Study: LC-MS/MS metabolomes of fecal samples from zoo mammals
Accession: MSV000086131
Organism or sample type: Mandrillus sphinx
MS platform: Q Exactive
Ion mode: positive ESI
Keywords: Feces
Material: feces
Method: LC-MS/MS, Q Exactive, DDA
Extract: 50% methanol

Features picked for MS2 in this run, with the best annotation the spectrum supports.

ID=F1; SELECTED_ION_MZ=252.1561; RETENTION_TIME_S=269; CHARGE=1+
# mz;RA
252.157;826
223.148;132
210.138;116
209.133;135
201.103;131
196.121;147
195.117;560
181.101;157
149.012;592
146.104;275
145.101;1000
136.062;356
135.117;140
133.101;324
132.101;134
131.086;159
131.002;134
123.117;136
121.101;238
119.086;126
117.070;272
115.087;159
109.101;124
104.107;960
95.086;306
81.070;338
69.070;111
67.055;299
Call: Likely formula C12H23NO3 ([M+Na]+, ion C12H23NNaO3+). Likely class: Fatty Acyls. Another ion of the same compound would help confirm this. (p = 0.92).
Annotated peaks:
  252.157: C12H23NNaO3+ precursor
  145.101: C11H13+
  135.117: C10H15+
  133.101: C10H13+
  132.101: C6H14NO2+
  131.086: C10H11+
  123.117: C9H15+
  121.101: C9H13+
  119.086: C9H11+
  117.070: C9H9+
  109.101: C8H13+
  104.107: C5H14NO+
  95.086: C7H11+
  81.070: C6H9+
  69.070: C5H9+
  67.055: C5H7+

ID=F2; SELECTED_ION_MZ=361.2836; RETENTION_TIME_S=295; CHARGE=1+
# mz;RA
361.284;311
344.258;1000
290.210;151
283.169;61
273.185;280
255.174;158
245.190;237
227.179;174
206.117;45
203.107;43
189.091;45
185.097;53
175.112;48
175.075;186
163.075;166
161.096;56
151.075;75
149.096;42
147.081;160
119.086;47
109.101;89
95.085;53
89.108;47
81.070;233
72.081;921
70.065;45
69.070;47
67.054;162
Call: Ion formula C22H37N2O2+; adduct and structure open. (p = 0.99).
Annotated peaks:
  361.284: C22H37N2O2+ precursor
  344.258: C22H34NO2+ loss of NH3
  290.210: C18H28NO2+ loss of C4H9N
  273.185: C18H25O2+ loss of C4H12N2
  245.190: C17H25O+
  227.179: C17H23+
  206.117: C12H16NO2+
  203.107: C13H15O2+
  189.091: C12H13O2+
  185.097: C13H13O+
  175.112: C12H15O+
  175.075: C11H11O2+
  163.075: C10H11O2+
  161.096: C11H13O+
  151.075: C9H11O2+
  149.096: C10H13O+
  147.081: C10H11O+
  119.086: C9H11+
  109.101: C8H13+
  95.085: C7H11+
  89.108: C4H13N2+
  81.070: C6H9+
  72.081: C4H10N+
  70.065: C4H8N+
  69.070: C5H9+
  67.054: C5H7+

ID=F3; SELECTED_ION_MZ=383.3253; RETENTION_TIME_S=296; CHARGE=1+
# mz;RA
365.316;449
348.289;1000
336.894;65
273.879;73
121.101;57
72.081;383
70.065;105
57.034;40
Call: Likely formula C22H42N2O3 ([M+H]+, ion C22H43N2O3+). (p = 0.87).
Annotated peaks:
  365.316: C22H41N2O2+ loss of H2O
  348.289: C22H38NO2+ loss of H2O + NH3
  121.101: C9H13+
  72.081: C4H10N+
  70.065: C4H8N+

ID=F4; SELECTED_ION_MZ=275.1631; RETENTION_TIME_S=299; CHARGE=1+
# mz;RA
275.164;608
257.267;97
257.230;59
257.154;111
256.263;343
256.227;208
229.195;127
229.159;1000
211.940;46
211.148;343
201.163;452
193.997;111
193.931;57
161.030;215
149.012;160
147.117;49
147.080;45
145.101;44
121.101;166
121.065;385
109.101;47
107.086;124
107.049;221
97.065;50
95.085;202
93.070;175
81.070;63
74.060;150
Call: Ion formula C17H23O3+; adduct and structure open. (p = 0.99).
Annotated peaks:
  275.164: C17H23O3+ precursor
  257.154: C17H21O2+ loss of H2O
  229.159: C16H21O+ loss of CH2O2
  211.148: C16H19+ loss of CH2O2 + H2O
  201.163: C15H21+ loss of C2H2O3
  147.117: C11H15+
  147.080: C10H11O+
  145.101: C11H13+
  121.101: C9H13+
  121.065: C8H9O+
  109.101: C8H13+
  107.086: C8H11+
  107.049: C7H7O+
  97.065: C6H9O+
  95.085: C7H11+
  93.070: C7H9+
  81.070: C6H9+

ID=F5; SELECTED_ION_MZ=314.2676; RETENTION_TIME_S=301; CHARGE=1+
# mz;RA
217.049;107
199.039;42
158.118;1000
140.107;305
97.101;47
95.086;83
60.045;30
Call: Ion formula C18H36NO3+; adduct and structure open. (p = 1.00).
Annotated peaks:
  158.118: C8H16NO2+
  140.107: C8H14NO+
  97.101: C7H13+
  95.086: C7H11+
